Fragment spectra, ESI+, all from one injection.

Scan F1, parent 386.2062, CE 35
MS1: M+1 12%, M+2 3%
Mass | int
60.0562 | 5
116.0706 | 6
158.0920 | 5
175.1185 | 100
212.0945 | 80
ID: Unassigned. RT 759 s.

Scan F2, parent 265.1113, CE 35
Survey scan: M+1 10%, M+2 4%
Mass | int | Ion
81.0451 | 3 | 
122.0711 | 100 | C6H8N3+
144.0474 | 27 | C6H10NOS+
ID: Composition C12H17N4OS+; not identified further. Likely class: Diazines. (p = 1.00). RT 759 s.

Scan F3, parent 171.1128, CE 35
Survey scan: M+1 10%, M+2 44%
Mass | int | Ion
72.0449 | 5 | C3H6NO+ (C5H9NO lost)
83.0858 | 2 | C6H11+ (C2H4N2O2 lost)
89.0713 | 10 | C3H9N2O+ (C5H6O lost)
114.0914 | 4 | C6H12NO+ (C2H3NO lost)
125.1072 | 41 | C7H13N2+ (CH2O2 lost)
126.0912 | 4 | C7H12NO+ (CH3NO lost)
142.0861 | 4 | C7H12NO2+ (CH3N lost)
153.1014 | 2 | C8H13N2O+ (H2O lost)
154.0858 | 4 | C8H12NO2+ (NH3 lost)
171.1124 | 100 | C8H15N2O2+ precursor
ID: Composition C8H15N2O2+; not identified further. (p = 0.99). RT 765 s.

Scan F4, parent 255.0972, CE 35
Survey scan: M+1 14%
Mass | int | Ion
123.0552 | 100 | C6H7N2O+
133.0495 | 3 | C5H9O4+ (*C1OC(CO)C(O)C1O)
ID: Nicotinamide riboside, C11H15N2O5, [M]+, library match (level 2). SMILES OC1C(CO)OC([n+]2cccc(C(N)=O)c2)C1O. Compound class: Organic oxygen compounds / Organooxygen compounds. RT 765 s.

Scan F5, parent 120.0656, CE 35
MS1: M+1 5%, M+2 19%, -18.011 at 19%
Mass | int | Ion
56.0502 | 18 | C3H6N+ (CH2O2 + H2O lost)
74.0605 | 100 | C3H8NO+ (CH2O2 lost)
84.0449 | 7 | C4H6NO+ (2 H2O lost)
102.0551 | 39 | C4H8NO2+ (H2O lost)
120.0654 | 14 | C4H10NO3+ precursor
ID: Ion C4H10NO3+, likely [M+H]+ of C4H9NO3; structure open. Likely class: Carboxylic acids and derivatives. (p = 1.00). RT 769 s.

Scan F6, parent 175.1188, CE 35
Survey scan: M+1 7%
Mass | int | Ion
60.0563 | 34 | 
70.0656 | 57 | C4H8N+
72.0814 | 4 | C4H10N+
112.0870 | 7 | C5H10N3+ (CH5NO2 lost)
116.0706 | 66 | C5H10NO2+ (*CCCC(N)C(=O)O)
130.0972 | 27 | C5H12N3O+ (CH3NO lost)
157.1083 | 4 | C6H13N4O+ (H2O lost)
158.0921 | 26 | C6H12N3O2+ (NH3 lost)
175.1187 | 100 | C6H15N4O2+ precursor
ID: Putatively Arginine (C6H14N4O2, [M+H]+): C(CCC(N)C(=O)O)NC(=N)N Isomers are not excluded. Belongs to Organic acids and derivatives > Carboxylic acids and derivatives. RT 771 s.

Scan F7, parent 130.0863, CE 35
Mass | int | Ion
70.0657 | 88 | C4H8N+ (C2H4O2 lost)
71.0496 | 5 | C4H7O+ (C2H5NO lost)
84.0448 | 51 | C4H6NO+ (C2H6O lost)
84.0811 | 100 | C5H10N+ (CH2O2 lost)
85.0845 | 3 | 
112.0870 | 38 | 
130.0860 | 71 | C6H12NO2+ precursor
ID: Ion C6H12NO2+, likely [M+H]+ of C6H11NO2; structure open. Likely class: Carboxylic acids and derivatives. (p = 0.92). RT 772 s.
Possible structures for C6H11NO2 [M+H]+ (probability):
- Pipecolic acid, O=C(O)C1CCCCN1 29%
- other 71%

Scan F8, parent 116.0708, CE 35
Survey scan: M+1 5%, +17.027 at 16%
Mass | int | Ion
70.0657 | 100 | C4H8N+ (CH2O2 lost)
116.0706 | 52 | C5H10NO2+ precursor
ID: Composition C5H10NO2+; not identified further. Likely class: Carboxylic acids and derivatives. May be an in-source fragment. (p = 1.00). RT 775 s.

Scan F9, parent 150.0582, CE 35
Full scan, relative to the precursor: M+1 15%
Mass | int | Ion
56.0502 | 26 | C3H6N+ (C2H6O2S lost)
60.9139 | 5 | 
61.0112 | 14 | C2H5S+ (C3H7NO2 lost)
84.0446 | 9 | C4H6NO+ (CH6OS lost)
102.0548 | 25 | C4H8NO2+ (CH4S lost)
104.0530 | 100 | C4H10NS+ (CH2O2 lost)
132.0654 | 8 | 
132.1016 | 13 | 
133.0316 | 83 | C5H9O2S+ (NH3 lost)
150.0571 | 22 | C5H12NO2S+ precursor
ID: [M+H]+, C5H11NO2S, CSCCC(N)C(=O)O, Methionine [level 2] Stereochemistry is not determined. Class: Organic acids and derivatives / Carboxylic acids and derivatives. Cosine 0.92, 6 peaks. RT 778 s.

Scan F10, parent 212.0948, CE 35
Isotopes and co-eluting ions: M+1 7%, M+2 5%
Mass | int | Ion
58.0659 | 1 | C3H8N+
72.0813 | 2 | C4H10N+
90.0917 | 7 | C4H12NO+
123.0110 | 6 | C3H7O3S+ (C4H11NO lost)
168.0686 | 3 | C5H14NO3S+ (C2H4O lost)
212.0946 | 100 | C7H18NO4S+ precursor
ID: Composition C7H18NO4S+; not identified further. Likely class: Organic sulfonic acids and derivatives. (p = 1.00). RT 781 s.

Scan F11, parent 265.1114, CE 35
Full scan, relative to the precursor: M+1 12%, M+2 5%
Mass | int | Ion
81.0451 | 3 | 
122.0712 | 100 | C6H8N3+
144.0474 | 28 | C6H10NOS+
ID: Composition C12H17N4OS+; not identified further. Likely class: Diazines. (p = 1.00). RT 781 s.

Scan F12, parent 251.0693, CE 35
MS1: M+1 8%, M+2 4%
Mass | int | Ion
76.0222 | 9 | C2H6NS+
84.0447 | 100 | C4H6NO+
105.0005 | 13 | C3H5O2S+
122.0269 | 84 | C3H8NO2S+
130.0497 | 84 | C5H8NO3+
142.0318 | 23 | C6H8NOS+
187.0930 | 8 | 
188.0374 | 33 | C7H10NO3S+ (CH5NO2 lost)
205.1031 | 30 | 
234.0436 | 18 | C8H12NO5S+ (NH3 lost)
ID: Ion C8H15N2O5S+, likely [M+H]+ of C8H14N2O5S; structure open. Likely class: Carboxylic acids and derivatives. (p = 0.99). RT 785 s.
Possible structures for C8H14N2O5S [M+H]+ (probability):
- gamma-Glutamylcysteine, NC(CCC(=O)NC(CS)C(=O)O)C(=O)O 30%
- other 70%

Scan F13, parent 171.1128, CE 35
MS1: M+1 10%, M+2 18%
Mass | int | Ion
72.0448 | 5 | C3H6NO+ (C5H9NO lost)
83.0857 | 2 | C6H11+ (C2H4N2O2 lost)
89.0713 | 10 | C3H9N2O+ (C5H6O lost)
114.0915 | 3 | C6H12NO+ (C2H3NO lost)
125.1072 | 38 | C7H13N2+ (CH2O2 lost)
126.0911 | 5 | C7H12NO+ (CH3NO lost)
142.0860 | 3 | C7H12NO2+ (CH3N lost)
153.1017 | 2 | C8H13N2O+ (H2O lost)
154.0859 | 5 | C8H12NO2+ (NH3 lost)
171.1124 | 100 | C8H15N2O2+ precursor
ID: Composition C8H15N2O2+; not identified further. (p = 0.99). RT 787 s.

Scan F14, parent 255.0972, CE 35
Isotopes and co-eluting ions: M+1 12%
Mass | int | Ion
123.0552 | 100 | C6H7N2O+
ID: Nicotinamide riboside, C11H15N2O5, [M]+, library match (level 2). SMILES NC(=O)c1ccc[n+](C2OC(CO)C(O)C2O)c1. Class: Organic oxygen compounds / Organooxygen compounds. RT 788 s.

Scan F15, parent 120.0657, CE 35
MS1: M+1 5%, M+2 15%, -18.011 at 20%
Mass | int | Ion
56.0501 | 17 | C3H6N+ (CH2O2 + H2O lost)
74.0605 | 100 | C3H8NO+ (CH2O2 lost)
84.0448 | 5 | C4H6NO+ (2 H2O lost)
102.0551 | 38 | C4H8NO2+ (H2O lost)
120.0654 | 14 | C4H10NO3+ precursor
ID: Ion C4H10NO3+, likely [M+H]+ of C4H9NO3; structure open. Likely class: Carboxylic acids and derivatives. (p = 1.00). RT 791 s.

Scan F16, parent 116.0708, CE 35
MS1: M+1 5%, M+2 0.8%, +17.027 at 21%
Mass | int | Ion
70.0657 | 100 | C4H8N+ (CH2O2 lost)
116.0707 | 49 | C5H10NO2+ precursor
ID: Composition C5H10NO2+; not identified further. This ion alone may not settle the call. (p = 0.95). RT 798 s.

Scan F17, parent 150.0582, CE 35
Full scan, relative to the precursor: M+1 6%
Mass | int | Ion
56.0502 | 28 | C3H6N+ (C2H6O2S lost)
61.0114 | 12 | C2H5S+ (C3H7NO2 lost)
74.0606 | 7 | C3H8NO+ (C2H4OS lost)
102.0553 | 28 | C4H8NO2+ (CH4S lost)
104.0531 | 100 | C4H10NS+ (CH2O2 lost)
122.0723 | 6 | 
132.1018 | 12 | 
133.0315 | 67 | C5H9O2S+ (NH3 lost)
150.0570 | 16 | C5H12NO2S+ precursor
ID: Methionine, C5H11NO2S, [M+H]+, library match (level 2). SMILES CSCCC(N)C(=O)O Stereochemistry is not determined. (Organic acids and derivatives / Carboxylic acids and derivatives). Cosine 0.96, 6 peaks. RT 801 s.

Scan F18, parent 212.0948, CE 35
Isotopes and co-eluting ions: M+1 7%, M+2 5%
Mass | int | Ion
58.0660 | 1 | C3H8N+
72.0813 | 2 | C4H10N+
90.0917 | 7 | C4H12NO+
123.0109 | 6 | C3H7O3S+ (C4H11NO lost)
168.0686 | 4 | C5H14NO3S+ (C2H4O lost)
212.0946 | 100 | C7H18NO4S+ precursor
ID: Composition C7H18NO4S+; not identified further. Likely class: Organic sulfonic acids and derivatives. (p = 1.00). RT 804 s.

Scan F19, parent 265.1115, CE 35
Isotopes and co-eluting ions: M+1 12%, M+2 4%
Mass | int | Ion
81.0452 | 3 | 
122.0712 | 100 | C6H8N3+
144.0474 | 29 | C6H10NOS+
149.0818 | 4 | 
ID: Composition C12H17N4OS+; not identified further. Likely class: Diazines. (p = 1.00). RT 804 s.

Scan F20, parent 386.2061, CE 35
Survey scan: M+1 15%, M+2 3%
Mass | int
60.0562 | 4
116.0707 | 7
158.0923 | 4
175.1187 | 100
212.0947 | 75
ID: No annotation. RT 808 s.

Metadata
Source: Saccharomyces cerevisiae
Acquired on: Thermo Q Exactive Orbitrap
Material: yeast cells
Genotype: wild type
Extract: 80% methanol
Medium: yeast Synthetic Complete Medium
Data set: A pathogenic role for histone H3 copper reductase activity in a yeast model of Friedreich’s Ataxia
Accession: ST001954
